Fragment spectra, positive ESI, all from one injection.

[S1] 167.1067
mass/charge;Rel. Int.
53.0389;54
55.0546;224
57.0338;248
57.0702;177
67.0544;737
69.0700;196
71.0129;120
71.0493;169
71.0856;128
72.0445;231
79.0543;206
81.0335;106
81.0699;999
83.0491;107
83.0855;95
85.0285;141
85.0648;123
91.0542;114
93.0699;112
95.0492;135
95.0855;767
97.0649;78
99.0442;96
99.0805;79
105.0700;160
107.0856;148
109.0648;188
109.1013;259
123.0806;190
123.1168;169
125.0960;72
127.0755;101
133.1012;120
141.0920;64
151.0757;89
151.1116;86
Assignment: Ion formula C10H15O2+; adduct and structure open. Estimated probability 0.97. It comes off at 7 s.
Assigned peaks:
151.0757 C9H11O2+ (CH4 lost)
141.0920 C8H13O2+ (C2H2 lost)
127.0755 C7H11O2+ (C3H4 lost)
125.0960 C8H13O+ (C2H2O lost)
123.1168 C9H15+ (CO2 lost)
123.0806 C8H11O+ (C2H4O lost)
109.1013 C8H13+ (C2H2O2 lost)
109.0648 C7H9O+ (C3H6O lost)
107.0856 C8H11+ (C2H4O2 lost)
105.0700 C8H9+ (C2H6O2 lost)
99.0805 C6H11O+ (C4H4O lost)
99.0442 C5H7O2+ (C5H8 lost)
97.0649 C6H9O+ (C4H6O lost)
95.0855 C7H11+ (C3H4O2 lost)
95.0492 C6H7O+ (C4H8O lost)
93.0699 C7H9+ (C3H6O2 lost)
91.0542 C7H7+ (C3H8O2 lost)
85.0648 C5H9O+ (C5H6O lost)
85.0285 C4H5O2+ (C6H10 lost)
83.0855 C6H11+ (C4H4O2 lost)
83.0491 C5H7O+ (C5H8O lost)
81.0699 C6H9+ (C4H6O2 lost)
81.0335 C5H5O+ (C5H10O lost)
79.0543 C6H7+ (C4H8O2 lost)
71.0856 C5H11+ (C5H4O2 lost)
71.0493 C4H7O+ (C6H8O lost)
71.0129 C3H3O2+ (C7H12 lost)
69.0700 C5H9+ (C5H6O2 lost)
67.0544 C5H7+
57.0702 C4H9+
57.0338 C3H5O+
55.0546 C4H7+
53.0389 C4H5+

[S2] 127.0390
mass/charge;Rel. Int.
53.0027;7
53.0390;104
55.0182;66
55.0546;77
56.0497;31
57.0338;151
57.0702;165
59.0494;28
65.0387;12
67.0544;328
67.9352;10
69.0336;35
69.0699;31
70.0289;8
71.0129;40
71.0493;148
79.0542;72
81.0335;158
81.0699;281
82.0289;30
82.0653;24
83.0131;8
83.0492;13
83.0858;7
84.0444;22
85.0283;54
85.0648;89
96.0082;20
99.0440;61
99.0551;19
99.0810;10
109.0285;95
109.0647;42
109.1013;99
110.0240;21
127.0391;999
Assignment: Ion formula C6H7O3+; adduct and structure open. Estimated probability 1.00. It comes off at 10 s.
Assigned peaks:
127.0391 C6H7O3+ precursor
109.0285 C6H5O2+ (H2O lost)
99.0440 C5H7O2+ (CO lost)
85.0283 C4H5O2+ (C2H2O lost)
81.0335 C5H5O+ (CH2O2 lost)
71.0493 C4H7O+ (C2O2 lost)
71.0129 C3H3O2+ (C3H4O lost)
69.0336 C4H5O+ (C2H2O2 lost)
57.0338 C3H5O+ (C3H2O2 lost)
55.0546 C4H7+ (C2O3 lost)
55.0182 C3H3O+ (C3H4O2 lost)
53.0390 C4H5+ (C2H2O3 lost)

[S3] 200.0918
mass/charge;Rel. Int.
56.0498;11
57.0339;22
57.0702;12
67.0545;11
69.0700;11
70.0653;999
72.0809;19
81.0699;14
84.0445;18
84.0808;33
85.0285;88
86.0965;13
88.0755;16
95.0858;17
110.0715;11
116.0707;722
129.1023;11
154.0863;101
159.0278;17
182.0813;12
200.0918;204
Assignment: C9H14NO4+; most likely C9H13NO4 as [M+H]+. No structure assigned. Estimated probability 0.97. It comes off at 24 s.
Chance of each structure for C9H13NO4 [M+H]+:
1-(3-oxobutanoyl)pyrrolidine-2-carboxylic acid, CC(=O)CC(=O)N1CCCC1C(=O)O (in silico) 0.14
1-(4-oxobutanoyl)pyrrolidine-2-carboxylic acid, O=CCCC(=O)N1CCCC1C(=O)O 0.06
(2-oxo-2-pyrrolidin-2-ylacetyl) propanoate, CCC(=O)OC(=O)C(=O)C1CCCN1 0.06
not listed 0.74
Assigned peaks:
200.0918 C9H14NO4+ precursor
154.0863 C8H12NO2+ (CH2O2 lost)
116.0707 C5H10NO2+ (C4H4O2 lost)
85.0285 C4H5O2+
70.0653 C4H8N+

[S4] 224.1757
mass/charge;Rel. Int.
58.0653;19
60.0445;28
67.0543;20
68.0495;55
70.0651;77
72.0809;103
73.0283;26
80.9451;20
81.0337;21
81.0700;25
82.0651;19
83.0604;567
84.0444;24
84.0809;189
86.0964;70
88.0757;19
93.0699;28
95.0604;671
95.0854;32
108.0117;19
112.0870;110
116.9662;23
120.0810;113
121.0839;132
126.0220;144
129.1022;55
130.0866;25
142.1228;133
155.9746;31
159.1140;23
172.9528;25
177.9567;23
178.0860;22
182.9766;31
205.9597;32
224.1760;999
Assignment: C12H22N3O+; most likely C12H21N3O as [M+H]+. No structure assigned. Estimated probability 0.93. It comes off at 32 s.
Assigned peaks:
224.1760 C12H22N3O+ precursor
142.1228 C8H16NO+ (C4H6N2 lost)
129.1022 C6H13N2O+ (C6H9N lost)
120.0810 C8H10N+
112.0870 C5H10N3+
95.0854 C7H11+
95.0604 C5H7N2+
93.0699 C7H9+
86.0964 C5H12N+
84.0809 C5H10N+
83.0604 C4H7N2+
72.0809 C4H10N+
70.0651 C4H8N+
68.0495 C4H6N+
60.0445 C2H6NO+

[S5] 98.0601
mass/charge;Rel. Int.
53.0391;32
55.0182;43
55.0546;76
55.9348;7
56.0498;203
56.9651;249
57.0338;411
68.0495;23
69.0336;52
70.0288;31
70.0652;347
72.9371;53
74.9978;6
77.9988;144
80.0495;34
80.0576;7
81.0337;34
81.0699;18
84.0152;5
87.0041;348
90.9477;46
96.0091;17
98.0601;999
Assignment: Ion formula C5H8NO+; adduct and structure open. Estimated probability 0.98. It comes off at 38 s.
Assigned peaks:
98.0601 C5H8NO+ precursor
81.0337 C5H5O+ (NH3 lost)
80.0495 C5H6N+ (H2O lost)
70.0652 C4H8N+ (CO lost)
70.0288 C3H4NO+ (C2H4 lost)
69.0336 C4H5O+ (CH3N lost)
68.0495 C4H6N+ (CH2O lost)
57.0338 C3H5O+ (C2H3N lost)
56.0498 C3H6N+ (C2H2O lost)
55.0546 C4H7+ (HNCO lost)
55.0182 C3H3O+ (C2H5N lost)
53.0391 C4H5+ (CH3NO lost)

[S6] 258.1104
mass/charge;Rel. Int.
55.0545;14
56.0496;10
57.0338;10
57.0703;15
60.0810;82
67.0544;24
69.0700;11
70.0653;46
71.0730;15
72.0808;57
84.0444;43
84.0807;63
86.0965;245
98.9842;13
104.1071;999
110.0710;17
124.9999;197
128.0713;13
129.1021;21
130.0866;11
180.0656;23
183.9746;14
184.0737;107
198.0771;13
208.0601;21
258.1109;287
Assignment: Not annotated. It comes off at 50 s.

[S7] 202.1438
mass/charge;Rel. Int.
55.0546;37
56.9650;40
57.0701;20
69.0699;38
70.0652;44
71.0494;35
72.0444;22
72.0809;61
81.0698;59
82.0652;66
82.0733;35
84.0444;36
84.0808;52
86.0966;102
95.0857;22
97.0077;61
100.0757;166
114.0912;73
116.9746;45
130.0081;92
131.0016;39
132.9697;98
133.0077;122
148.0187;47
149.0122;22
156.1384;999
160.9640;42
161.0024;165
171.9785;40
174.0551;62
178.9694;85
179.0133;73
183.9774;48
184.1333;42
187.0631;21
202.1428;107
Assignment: Ion formula C10H20NO3+; adduct and structure open. Class: Carboxylic acids and derivatives. Estimated probability 0.99. It comes off at 55 s.
Assigned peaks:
202.1428 C10H20NO3+ precursor
184.1333 C10H18NO2+ (H2O lost)
156.1384 C9H18NO+ (CH2O2 lost)
114.0912 C6H12NO+ (C4H8O2 lost)
100.0757 C5H10NO+
86.0966 C5H12N+
84.0808 C5H10N+
82.0652 C5H8N+
81.0698 C6H9+
72.0809 C4H10N+
70.0652 C4H8N+

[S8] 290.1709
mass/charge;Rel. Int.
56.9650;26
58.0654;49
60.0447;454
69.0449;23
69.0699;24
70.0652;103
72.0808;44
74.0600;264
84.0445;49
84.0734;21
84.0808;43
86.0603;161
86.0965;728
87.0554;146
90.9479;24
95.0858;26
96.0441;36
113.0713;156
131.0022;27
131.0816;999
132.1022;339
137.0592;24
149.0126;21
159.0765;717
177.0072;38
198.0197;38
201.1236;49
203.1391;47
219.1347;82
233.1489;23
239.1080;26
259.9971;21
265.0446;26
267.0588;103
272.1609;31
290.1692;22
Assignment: C12H24N3O5+; most likely C12H23N3O5 as [M+H]+. No structure assigned. Estimated probability 0.98. It comes off at 56 s.
Chance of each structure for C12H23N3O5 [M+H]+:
Gly-Thr-Leu, CC(C)CC(NC(=O)C(NC(=O)CN)C(C)O)C(=O)O 0.15
Gly-Thr-Ile, CCC(C)C(NC(=O)C(NC(=O)CN)C(C)O)C(=O)O 0.03
not listed 0.82
Assigned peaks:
290.1692 C12H24N3O5+ precursor
219.1347 C9H19N2O4+ (C3H5NO lost)
203.1391 C9H19N2O3+ (C3H5NO2 lost)
201.1236 C9H17N2O3+ (C3H7NO2 lost)
159.0765 C6H11N2O3+
132.1022 C6H14NO2+
131.0816 C5H11N2O2+
113.0713 C5H9N2O+
87.0554 C3H7N2O+
86.0965 C5H12N+
86.0603 C4H8NO+
84.0808 C5H10N+
84.0445 C4H6NO+
74.0600 C3H8NO+
72.0808 C4H10N+
70.0652 C4H8N+
60.0447 C2H6NO+
58.0654 C3H8N+

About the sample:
Organism or sample type: Mus musculus
Acquired on: Q Exactive
Preparation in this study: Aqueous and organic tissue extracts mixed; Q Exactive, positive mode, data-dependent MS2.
Material: oesophagus tissue
Method: Q Exactive, positive mode, ddMS2
Extract: aqueous and organic extracts mixed
Study: Mice GIMap Oesophagus Positive
